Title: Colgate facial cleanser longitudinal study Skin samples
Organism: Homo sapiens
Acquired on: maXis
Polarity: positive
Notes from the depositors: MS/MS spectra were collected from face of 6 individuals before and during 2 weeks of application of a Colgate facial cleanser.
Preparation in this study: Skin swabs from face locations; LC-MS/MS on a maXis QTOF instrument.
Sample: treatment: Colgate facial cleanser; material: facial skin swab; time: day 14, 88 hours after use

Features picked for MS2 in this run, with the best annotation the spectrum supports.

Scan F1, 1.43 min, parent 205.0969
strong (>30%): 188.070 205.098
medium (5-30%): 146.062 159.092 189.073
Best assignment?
Ion formula C11H13N2O2+; adduct and structure open. Likely class: Indoles and derivatives.
Assigned peaks: 159.092 C10H11N2+ (loss of CH2O2); 188.070 C11H10NO2+ (loss of NH3); 205.098 C11H13N2O2+ (precursor)

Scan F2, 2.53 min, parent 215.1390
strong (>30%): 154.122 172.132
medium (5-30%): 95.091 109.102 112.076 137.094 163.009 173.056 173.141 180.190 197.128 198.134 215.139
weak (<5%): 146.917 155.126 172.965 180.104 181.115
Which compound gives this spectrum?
Ion C10H19N2O3+, likely [M+H]+ of C10H18N2O3; structure open.
Possible structures for C10H18N2O3 [M+H]+ (probability): Dethiobiotin, CC1NC(=O)NC1CCCCCC(=O)O 0.38; 2-[1-[(carbamoylamino)methyl]cyclohexyl]acetic acid, NC(=O)NCC1(CC(=O)O)CCCCC1 0.16; none of these 0.46
Assigned peaks: 109.102 C8H13+; 112.076 C6H10NO+; 154.122 C9H16NO+ (loss of CH3NO2); 172.132 C9H18NO2+ (loss of HNCO); 197.128 C10H17N2O2+ (loss of H2O); 215.139 C10H19N2O3+ (precursor)

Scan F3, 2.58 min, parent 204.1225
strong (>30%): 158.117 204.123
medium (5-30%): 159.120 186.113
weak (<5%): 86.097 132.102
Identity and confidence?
Ion formula C9H18NO4+; adduct and structure open. Likely class: Carboxylic acids and derivatives.
Assigned peaks: 86.097 C5H12N+; 158.117 C8H16NO2+ (loss of CH2O2); 186.113 C9H16NO3+ (loss of H2O); 204.123 C9H18NO4+ (precursor)

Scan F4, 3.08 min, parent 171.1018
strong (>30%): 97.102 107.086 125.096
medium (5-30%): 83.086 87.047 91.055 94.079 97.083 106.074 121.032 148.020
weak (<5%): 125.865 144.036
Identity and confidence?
Ion formula C9H15O3+; adduct and structure open.
Assigned peaks: 83.086 C6H11+ (loss of C3H4O3); 91.055 C7H7+ (loss of C2H8O3); 97.102 C7H13+ (loss of C2H2O3); 107.086 C8H11+ (loss of CH2O2 + H2O); 125.096 C8H13O+ (loss of CH2O2)

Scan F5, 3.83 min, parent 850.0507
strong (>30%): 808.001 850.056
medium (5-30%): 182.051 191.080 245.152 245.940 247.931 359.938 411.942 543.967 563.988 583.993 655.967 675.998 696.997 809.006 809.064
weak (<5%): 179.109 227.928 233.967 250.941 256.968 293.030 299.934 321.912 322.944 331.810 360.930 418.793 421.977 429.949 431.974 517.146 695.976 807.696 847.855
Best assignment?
Not annotated.

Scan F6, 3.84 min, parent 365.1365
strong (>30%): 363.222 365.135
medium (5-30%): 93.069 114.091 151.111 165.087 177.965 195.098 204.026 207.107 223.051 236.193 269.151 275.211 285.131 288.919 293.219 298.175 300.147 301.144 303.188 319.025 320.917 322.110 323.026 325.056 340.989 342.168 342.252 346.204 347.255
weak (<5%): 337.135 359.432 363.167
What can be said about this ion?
Not annotated.

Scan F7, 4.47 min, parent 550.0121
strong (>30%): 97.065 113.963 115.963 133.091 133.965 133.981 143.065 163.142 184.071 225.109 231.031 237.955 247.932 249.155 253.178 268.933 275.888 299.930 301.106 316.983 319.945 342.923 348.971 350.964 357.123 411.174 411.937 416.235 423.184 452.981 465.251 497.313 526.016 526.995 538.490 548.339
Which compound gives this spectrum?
Unknown.

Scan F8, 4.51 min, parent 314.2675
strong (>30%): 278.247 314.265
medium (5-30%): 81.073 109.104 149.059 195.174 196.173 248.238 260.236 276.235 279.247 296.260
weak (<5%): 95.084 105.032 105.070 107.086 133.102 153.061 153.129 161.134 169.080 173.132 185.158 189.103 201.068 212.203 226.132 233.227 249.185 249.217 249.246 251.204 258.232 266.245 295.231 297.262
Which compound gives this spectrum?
Ion C18H36NO3+, likely [M+H]+ of C18H35NO3; structure open.
Assigned peaks: 195.174 C13H23O+; 248.238 C17H30N+ (loss of CH6O3); 260.236 C18H30N+ (loss of 3 H2O); 278.247 C18H32NO+ (loss of 2 H2O); 296.260 C18H34NO2+ (loss of H2O); 314.265 C18H36NO3+ (precursor)
